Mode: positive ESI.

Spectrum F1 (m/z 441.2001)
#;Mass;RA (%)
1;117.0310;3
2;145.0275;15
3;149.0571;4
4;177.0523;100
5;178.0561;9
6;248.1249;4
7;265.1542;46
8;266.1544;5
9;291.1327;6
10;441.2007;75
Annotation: Diferuloyl putrescine, C24H28N2O6, [M+H]+, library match (level 2). SMILES COc1cc(C=CC(=O)NCCCCNC(=O)C=Cc2ccc(O)c(OC)c2)ccc1O. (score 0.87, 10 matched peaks). Retention 238 s.
Annotated peaks: 117.0310 C8H5O+; 145.0275 C9H5O2+; 149.0571 C9H9O2+; 177.0523 C10H9O3+ feruloyl acylium; 248.1249 C14H18NO3+; 441.2007 C24H29N2O6+ (precursor)

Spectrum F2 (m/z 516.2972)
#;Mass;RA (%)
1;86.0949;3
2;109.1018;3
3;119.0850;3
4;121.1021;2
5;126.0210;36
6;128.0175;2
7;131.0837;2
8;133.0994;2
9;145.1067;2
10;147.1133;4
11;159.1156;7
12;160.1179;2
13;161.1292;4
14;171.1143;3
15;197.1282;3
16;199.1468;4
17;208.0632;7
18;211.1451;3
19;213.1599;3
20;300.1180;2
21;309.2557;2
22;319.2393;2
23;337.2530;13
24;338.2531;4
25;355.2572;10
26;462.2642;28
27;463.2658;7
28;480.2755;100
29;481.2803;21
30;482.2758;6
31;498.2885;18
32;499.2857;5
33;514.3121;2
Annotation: C26H45NO7S, [M+H]+: taurohyocholic acid or an isomer (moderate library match). CC(CCC(=O)NCCS(=O)(=O)O)C1CCC2C3C(O)C(O)C4CC(O)CCC4(C)C3CCC12C The isomer Taurocholic acid (CC(CCC(=O)NCCS(=O)(=O)O)C1CCC2C3C(O)CC4CC(O)CCC4(C)C3CC(O)C12C) fits about as well. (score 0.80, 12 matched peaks). Retention 243 s.
Annotated peaks: 126.0210 C2H8NO3S+; 338.2531 C16H36NO6+; 355.2572 C24H35O2+; 462.2642 C26H40NO4S+ (3 H2O lost); 480.2755 C26H42NO5S+ (2 H2O lost); 498.2885 C26H44NO6S+ (H2O lost)

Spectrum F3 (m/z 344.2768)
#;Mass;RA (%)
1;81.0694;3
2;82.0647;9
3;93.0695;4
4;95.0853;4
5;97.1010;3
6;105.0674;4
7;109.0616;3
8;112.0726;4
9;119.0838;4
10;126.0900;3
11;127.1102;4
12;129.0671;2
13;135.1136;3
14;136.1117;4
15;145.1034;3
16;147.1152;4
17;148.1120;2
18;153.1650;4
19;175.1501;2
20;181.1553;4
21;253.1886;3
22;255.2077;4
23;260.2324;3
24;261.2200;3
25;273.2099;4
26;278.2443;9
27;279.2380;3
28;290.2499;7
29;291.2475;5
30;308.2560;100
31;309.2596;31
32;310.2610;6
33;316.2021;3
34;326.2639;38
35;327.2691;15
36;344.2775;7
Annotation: Composition C19H38NO4+; not identified further. Retention 247 s.
Annotated peaks: 82.0647 C5H8N+; 93.0695 C7H9+; 95.0853 C7H11+; 119.0838 C9H11+; 127.1102 C8H15O+; 136.1117 C9H14N+; 181.1553 C12H21O+; 278.2443 C18H32NO+ (CH6O3 lost); 291.2475 C16H35O4+ (C3H3N lost); 308.2560 C19H34NO2+ (2 H2O lost); 326.2639 C19H36NO3+ (H2O lost); 344.2775 C19H38NO4+ (precursor)

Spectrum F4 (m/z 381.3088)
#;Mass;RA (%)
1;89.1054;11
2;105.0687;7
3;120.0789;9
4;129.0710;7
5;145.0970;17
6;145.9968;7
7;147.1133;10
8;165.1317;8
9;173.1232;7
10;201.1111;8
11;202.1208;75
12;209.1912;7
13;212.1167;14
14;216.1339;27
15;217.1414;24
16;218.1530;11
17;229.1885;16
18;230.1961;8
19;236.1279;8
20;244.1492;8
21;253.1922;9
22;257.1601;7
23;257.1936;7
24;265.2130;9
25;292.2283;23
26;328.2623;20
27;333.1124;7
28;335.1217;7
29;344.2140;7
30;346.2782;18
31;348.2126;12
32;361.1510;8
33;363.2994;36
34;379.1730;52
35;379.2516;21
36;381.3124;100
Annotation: No confident match or formula. Retention 266 s.

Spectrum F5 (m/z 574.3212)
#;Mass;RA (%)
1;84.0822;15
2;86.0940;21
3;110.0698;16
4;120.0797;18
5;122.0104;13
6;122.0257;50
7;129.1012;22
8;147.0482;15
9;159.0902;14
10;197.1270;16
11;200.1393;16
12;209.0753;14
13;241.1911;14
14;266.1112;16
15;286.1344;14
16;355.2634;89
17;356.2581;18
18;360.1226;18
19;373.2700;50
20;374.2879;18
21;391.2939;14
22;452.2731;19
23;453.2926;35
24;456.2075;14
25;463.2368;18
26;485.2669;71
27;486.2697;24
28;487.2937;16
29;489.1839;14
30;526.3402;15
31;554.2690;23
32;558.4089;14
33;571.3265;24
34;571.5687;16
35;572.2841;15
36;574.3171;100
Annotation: Unassigned. Retention 267 s.

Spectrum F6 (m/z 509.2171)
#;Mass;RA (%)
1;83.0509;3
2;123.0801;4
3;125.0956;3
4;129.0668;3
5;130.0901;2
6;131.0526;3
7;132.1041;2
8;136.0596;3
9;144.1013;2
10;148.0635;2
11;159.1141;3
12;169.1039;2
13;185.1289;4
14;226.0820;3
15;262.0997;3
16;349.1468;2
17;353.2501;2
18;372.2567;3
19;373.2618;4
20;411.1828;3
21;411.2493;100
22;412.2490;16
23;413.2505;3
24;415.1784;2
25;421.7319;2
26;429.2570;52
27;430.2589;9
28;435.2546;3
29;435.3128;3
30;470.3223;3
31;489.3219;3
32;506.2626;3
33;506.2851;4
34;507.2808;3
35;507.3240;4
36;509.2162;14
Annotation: C24H38NaO8S+; most likely C24H38O8S as [M+Na]+. No structure assigned. Retention 281 s.
Annotated peaks: 123.0801 C8H11O+; 411.2493 C24H36NaO4+ (H2O4S lost); 429.2570 C24H38NaO5+ (SO3 lost); 509.2162 C24H38NaO8S+ (precursor)
Ranked candidates for C24H38O8S [M+Na]+: CC(CCC(=O)O)C1CCC2C3C(O)CC4CC(OS(=O)(=O)O)CCC4(C)C3CC(=O)C12C (in silico), p=13%; CC(CCC(=O)O)C1CCC2C3C(OS(=O)(=O)O)CC4CC(=O)CCC4(C)C3CC(O)C12C, p=13%; CC(CCC(=O)O)C1CCC2C3C(=O)CC4CC(O)CCC4(C)C3CC(OS(=O)(=O)O)C12C (in silico), p=3%; none of these, p=71%

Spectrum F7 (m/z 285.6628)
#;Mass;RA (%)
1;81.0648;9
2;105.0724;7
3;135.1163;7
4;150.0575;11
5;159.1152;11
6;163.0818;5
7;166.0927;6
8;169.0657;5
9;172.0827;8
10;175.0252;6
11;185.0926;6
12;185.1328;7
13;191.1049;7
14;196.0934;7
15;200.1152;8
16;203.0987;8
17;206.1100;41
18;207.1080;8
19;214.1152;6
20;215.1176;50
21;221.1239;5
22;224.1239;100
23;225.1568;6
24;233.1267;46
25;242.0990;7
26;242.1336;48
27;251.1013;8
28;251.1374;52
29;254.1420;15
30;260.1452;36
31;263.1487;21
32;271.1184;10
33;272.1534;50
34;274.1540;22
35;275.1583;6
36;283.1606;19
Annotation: Unassigned. Retention 303 s.

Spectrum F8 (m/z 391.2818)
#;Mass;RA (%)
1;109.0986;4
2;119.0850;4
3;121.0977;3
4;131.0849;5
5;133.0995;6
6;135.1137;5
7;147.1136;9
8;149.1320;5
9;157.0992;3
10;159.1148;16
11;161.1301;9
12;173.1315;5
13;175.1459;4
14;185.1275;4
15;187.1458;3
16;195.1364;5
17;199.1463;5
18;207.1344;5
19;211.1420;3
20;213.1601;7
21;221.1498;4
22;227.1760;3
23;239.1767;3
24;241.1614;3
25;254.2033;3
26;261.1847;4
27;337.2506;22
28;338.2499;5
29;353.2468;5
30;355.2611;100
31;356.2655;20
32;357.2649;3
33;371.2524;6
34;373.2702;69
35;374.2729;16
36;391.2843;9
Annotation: Composition C24H39O4+; not identified further. Retention 304 s.
Annotated peaks: 119.0850 C9H11+; 131.0849 C10H11+; 133.0995 C10H13+; 149.1320 C11H17+; 159.1148 C12H15+; 161.1301 C12H17+; 173.1315 C13H17+; 195.1364 C12H19O2+; 199.1463 C15H19+; 207.1344 C13H19O2+; 213.1601 C16H21+; 261.1847 C17H25O2+; 337.2506 C24H33O+ (3 H2O lost); 355.2611 C24H35O2+ (2 H2O lost); 373.2702 C24H37O3+ (H2O lost); 391.2843 C24H39O4+ (precursor)

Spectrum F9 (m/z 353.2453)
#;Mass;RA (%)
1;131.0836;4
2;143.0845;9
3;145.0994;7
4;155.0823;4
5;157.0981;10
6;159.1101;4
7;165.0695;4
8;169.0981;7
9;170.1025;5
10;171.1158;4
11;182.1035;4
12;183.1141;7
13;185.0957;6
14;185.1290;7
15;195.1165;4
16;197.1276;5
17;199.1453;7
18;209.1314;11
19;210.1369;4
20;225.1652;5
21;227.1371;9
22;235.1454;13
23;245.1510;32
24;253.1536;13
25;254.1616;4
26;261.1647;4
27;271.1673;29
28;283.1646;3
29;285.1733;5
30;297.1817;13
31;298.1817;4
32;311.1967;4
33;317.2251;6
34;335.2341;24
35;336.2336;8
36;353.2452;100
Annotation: Composition C24H33O2+; not identified further. May be an in-source fragment. Retention 310 s.
Annotated peaks: 131.0836 C10H11+; 143.0845 C11H11+; 145.0994 C11H13+; 165.0695 C13H9+; 169.0981 C13H13+; 171.1158 C13H15+; 183.1141 C14H15+; 185.0957 C13H13O+; 185.1290 C14H17+; 195.1165 C15H15+; 199.1453 C15H19+; 209.1314 C16H17+; 235.1454 C18H19+; 245.1510 C16H21O2+; 271.1673 C18H23O2+ (C6H10 lost); 283.1646 C19H23O2+ (C5H10 lost); 297.1817 C20H25O2+ (C4H8 lost); 311.1967 C21H27O2+ (C3H6 lost); 317.2251 C24H29+ (2 H2O lost); 335.2341 C24H31O+ (H2O lost); 353.2452 C24H33O2+ (precursor)

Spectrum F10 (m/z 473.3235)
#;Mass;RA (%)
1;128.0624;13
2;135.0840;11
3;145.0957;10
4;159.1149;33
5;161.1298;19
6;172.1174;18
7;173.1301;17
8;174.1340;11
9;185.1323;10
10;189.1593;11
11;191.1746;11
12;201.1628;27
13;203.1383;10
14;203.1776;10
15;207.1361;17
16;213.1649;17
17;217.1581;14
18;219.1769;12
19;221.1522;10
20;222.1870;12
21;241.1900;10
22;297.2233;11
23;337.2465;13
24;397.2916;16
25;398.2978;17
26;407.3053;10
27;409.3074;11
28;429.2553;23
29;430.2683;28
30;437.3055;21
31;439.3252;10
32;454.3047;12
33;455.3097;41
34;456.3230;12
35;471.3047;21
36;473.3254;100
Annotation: Ion formula probably C29H45O5+. Retention 324 s.
Annotated peaks: 159.1149 C12H15+; 161.1298 C12H17+; 173.1301 C13H17+; 185.1323 C14H17+; 201.1628 C15H21+; 203.1776 C15H23+; 207.1361 C13H19O2+; 217.1581 C15H21O+; 221.1522 C14H21O2+; 337.2465 C24H33O+; 397.2916 C23H41O5+ (C6H4 lost); 409.3074 C28H41O2+ (CH2O2 + H2O lost); 429.2553 C26H37O5+ (C3H8 lost); 455.3097 C29H43O4+ (H2O lost); 473.3254 C29H45O5+ (precursor)

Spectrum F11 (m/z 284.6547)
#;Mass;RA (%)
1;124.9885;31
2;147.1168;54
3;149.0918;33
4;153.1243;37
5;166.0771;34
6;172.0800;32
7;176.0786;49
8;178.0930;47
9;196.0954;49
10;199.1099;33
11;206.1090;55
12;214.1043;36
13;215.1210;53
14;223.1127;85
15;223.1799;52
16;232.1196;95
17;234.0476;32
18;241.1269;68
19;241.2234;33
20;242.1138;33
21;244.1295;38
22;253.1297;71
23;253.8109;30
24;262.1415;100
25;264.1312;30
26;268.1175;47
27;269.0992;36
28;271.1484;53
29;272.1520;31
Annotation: Unassigned. Retention 324 s.

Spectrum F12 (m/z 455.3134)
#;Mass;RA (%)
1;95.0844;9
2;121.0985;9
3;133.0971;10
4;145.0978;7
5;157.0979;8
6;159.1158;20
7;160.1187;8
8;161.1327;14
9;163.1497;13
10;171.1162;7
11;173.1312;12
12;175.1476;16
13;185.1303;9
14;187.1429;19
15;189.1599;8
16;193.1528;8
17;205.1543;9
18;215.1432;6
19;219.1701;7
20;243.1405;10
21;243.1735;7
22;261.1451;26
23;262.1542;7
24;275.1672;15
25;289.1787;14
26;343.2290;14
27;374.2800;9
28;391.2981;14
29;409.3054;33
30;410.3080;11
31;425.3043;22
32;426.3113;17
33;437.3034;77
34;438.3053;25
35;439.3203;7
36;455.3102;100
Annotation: Composition C29H43O4+; not identified further. Retention 333 s.
Annotated peaks: 95.0844 C7H11+; 121.0985 C9H13+; 159.1158 C12H15+; 171.1162 C13H15+; 173.1312 C13H17+; 175.1476 C13H19+; 185.1303 C14H17+; 215.1432 C15H19O+; 219.1701 C15H23O+; 243.1735 C17H23O+; 261.1451 C16H21O3+; 289.1787 C18H25O3+; 391.2981 C28H39O+ (CH2O2 + H2O lost); 409.3054 C28H41O2+ (CH2O2 lost); 425.3043 C28H41O3+ (CH2O lost); 437.3034 C29H41O3+ (H2O lost); 455.3102 C29H43O4+ (precursor)

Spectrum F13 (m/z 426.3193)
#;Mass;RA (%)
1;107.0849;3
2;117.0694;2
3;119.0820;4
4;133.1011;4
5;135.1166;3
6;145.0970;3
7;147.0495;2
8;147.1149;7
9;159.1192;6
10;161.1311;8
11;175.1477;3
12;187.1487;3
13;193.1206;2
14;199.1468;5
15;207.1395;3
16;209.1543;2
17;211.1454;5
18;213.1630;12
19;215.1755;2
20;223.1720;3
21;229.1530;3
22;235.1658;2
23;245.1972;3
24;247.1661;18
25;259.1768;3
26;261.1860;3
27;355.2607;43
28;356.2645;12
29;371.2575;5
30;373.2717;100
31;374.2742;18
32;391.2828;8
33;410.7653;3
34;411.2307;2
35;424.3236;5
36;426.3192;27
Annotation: Tentative: cholic acid (C24H40O5, [M+NH4]+), C12(C)C(O)CC3C(C(O)CC4CC(O)CCC43C)C1CCC2C(C)CCC(=O)O, or a close isomer. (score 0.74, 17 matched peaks). Retention 336 s.
Annotated peaks: 107.0849 C8H11+; 133.1011 C10H13+; 135.1166 C10H15+; 147.1149 C11H15+; 161.1311 C12H17+; 199.1468 C15H19+; 213.1630 C16H21+; 355.2607 C24H35O2+ (H9NO3 lost); 373.2717 C24H37O3+ (2 H2O + NH3 lost); 391.2828 C24H39O4+ (H2O + NH3 lost); 426.3192 C24H44NO5+ (precursor)

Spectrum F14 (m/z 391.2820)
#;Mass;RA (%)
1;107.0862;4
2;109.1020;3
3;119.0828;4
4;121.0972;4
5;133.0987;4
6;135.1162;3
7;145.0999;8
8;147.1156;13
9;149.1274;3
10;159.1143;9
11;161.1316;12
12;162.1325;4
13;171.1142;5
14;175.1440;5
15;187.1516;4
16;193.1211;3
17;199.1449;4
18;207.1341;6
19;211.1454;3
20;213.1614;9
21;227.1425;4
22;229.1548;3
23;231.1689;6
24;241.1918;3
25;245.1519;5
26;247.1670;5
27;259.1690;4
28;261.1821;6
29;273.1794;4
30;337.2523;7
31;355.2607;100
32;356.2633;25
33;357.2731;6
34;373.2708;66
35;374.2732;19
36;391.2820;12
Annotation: Composition C24H39O4+; not identified further. Retention 337 s.
Annotated peaks: 145.0999 C11H13+; 147.1156 C11H15+; 159.1143 C12H15+; 161.1316 C12H17+; 171.1142 C13H15+; 207.1341 C13H19O2+; 213.1614 C16H21+; 245.1519 C16H21O2+; 247.1670 C16H23O2+; 259.1690 C17H23O2+; 261.1821 C17H25O2+; 337.2523 C24H33O+ (3 H2O lost); 355.2607 C24H35O2+ (2 H2O lost); 373.2708 C24H37O3+ (H2O lost); 391.2820 C24H39O4+ (precursor)

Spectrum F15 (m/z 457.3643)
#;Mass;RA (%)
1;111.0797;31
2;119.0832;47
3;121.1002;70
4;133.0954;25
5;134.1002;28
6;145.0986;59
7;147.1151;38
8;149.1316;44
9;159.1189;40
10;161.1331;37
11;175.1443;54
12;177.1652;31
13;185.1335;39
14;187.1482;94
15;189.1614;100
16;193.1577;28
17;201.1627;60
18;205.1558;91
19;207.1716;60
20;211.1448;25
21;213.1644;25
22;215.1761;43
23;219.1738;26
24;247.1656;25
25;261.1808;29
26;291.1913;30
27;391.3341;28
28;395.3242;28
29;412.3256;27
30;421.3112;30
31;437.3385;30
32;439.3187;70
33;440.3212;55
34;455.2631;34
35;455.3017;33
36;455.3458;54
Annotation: Composition C30H49O3+; not identified further. Retention 342 s.
Annotated peaks: 111.0797 C7H11O+; 119.0832 C9H11+; 121.1002 C9H13+; 145.0986 C11H13+; 147.1151 C11H15+; 149.1316 C11H17+; 187.1482 C14H19+; 189.1614 C14H21+; 193.1577 C13H21O+; 201.1627 C15H21+; 205.1558 C14H21O+; 207.1716 C14H23O+; 211.1448 C16H19+; 215.1761 C16H23+; 219.1738 C15H23O+; 247.1656 C16H23O2+; 261.1808 C17H25O2+; 291.1913 C18H27O3+; 391.3341 C29H43+ (CH6O3 lost); 395.3242 C28H43O+ (C2H6O2 lost)

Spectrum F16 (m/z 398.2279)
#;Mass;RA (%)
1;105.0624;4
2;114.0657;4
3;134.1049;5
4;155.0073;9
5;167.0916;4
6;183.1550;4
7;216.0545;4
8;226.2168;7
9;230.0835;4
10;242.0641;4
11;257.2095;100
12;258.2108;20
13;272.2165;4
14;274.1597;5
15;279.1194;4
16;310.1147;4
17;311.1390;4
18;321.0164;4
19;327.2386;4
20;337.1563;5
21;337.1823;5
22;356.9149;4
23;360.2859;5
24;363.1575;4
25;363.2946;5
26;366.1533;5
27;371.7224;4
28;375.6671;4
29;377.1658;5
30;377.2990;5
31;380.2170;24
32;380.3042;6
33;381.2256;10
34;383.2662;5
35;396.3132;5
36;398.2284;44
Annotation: [M+H]+ of LPE 12:0, C17H36NO7P (rule-based lipid annotation). Branching and the place of the chain on the backbone are not determined. Retention 345 s.
Annotated peaks: 155.0073 C3H8O5P+; 257.2095 C15H29O3+; 380.2170 C17H35NO6P+ (H2O lost); 398.2284 C17H37NO7P+ (precursor)

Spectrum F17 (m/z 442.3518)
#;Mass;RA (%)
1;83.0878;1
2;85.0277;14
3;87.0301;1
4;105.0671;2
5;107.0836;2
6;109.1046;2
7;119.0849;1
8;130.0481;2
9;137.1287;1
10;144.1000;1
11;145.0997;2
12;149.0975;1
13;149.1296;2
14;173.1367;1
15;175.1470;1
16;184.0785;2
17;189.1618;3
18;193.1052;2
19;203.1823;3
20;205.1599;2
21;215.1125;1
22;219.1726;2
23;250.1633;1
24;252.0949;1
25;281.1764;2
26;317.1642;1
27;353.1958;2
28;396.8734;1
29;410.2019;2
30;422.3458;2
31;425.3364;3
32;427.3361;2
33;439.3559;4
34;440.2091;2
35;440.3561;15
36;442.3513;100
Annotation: [M+H]+ of CAR 18:1;O, C25H47NO5 (rule-based lipid annotation). Retention 365 s.
Annotated peaks: 85.0277 C4H5O2+; 107.0836 C8H11+; 119.0849 C9H11+; 130.0481 C5H8NO3+; 144.1000 C7H14NO2+; 145.0997 C11H13+; 149.1296 C11H17+; 175.1470 C13H19+; 189.1618 C14H21+; 193.1052 C8H17O5+; 219.1726 C15H23O+; 250.1633 C11H24NO5+; 442.3513 C25H48NO5+ (precursor)

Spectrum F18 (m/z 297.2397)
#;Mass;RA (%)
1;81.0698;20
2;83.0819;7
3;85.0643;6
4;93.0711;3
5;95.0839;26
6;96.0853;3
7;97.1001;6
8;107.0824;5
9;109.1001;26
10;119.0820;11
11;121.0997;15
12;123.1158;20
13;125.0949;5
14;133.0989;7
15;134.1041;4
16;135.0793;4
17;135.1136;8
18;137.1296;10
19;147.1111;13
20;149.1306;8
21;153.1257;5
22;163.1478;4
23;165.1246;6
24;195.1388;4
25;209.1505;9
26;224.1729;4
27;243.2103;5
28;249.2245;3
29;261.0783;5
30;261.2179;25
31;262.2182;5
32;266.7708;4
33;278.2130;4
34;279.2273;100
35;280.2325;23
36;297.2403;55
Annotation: Composition C18H33O3+; not identified further. Retention 366 s.
Annotated peaks: 81.0698 C6H9+; 85.0643 C5H9O+; 95.0839 C7H11+; 97.1001 C7H13+; 109.1001 C8H13+; 121.0997 C9H13+; 123.1158 C9H15+; 125.0949 C8H13O+; 133.0989 C10H13+; 135.0793 C9H11O+; 137.1296 C10H17+; 149.1306 C11H17+; 153.1257 C10H17O+; 165.1246 C11H17O+; 209.1505 C13H21O2+ (C5H12O lost); 243.2103 C18H27+ (3 H2O lost); 261.2179 C18H29O+ (2 H2O lost); 279.2273 C18H31O2+ (H2O lost); 297.2403 C18H33O3+ (precursor)

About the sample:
Sample origin: Mus musculus
Acquired on: maXis
Study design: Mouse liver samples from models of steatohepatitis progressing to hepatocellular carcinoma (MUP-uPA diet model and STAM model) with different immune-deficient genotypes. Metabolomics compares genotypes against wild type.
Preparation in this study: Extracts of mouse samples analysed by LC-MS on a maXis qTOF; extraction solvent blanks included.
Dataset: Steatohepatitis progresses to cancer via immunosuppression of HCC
Keywords: HCC, NAFLD, NASH
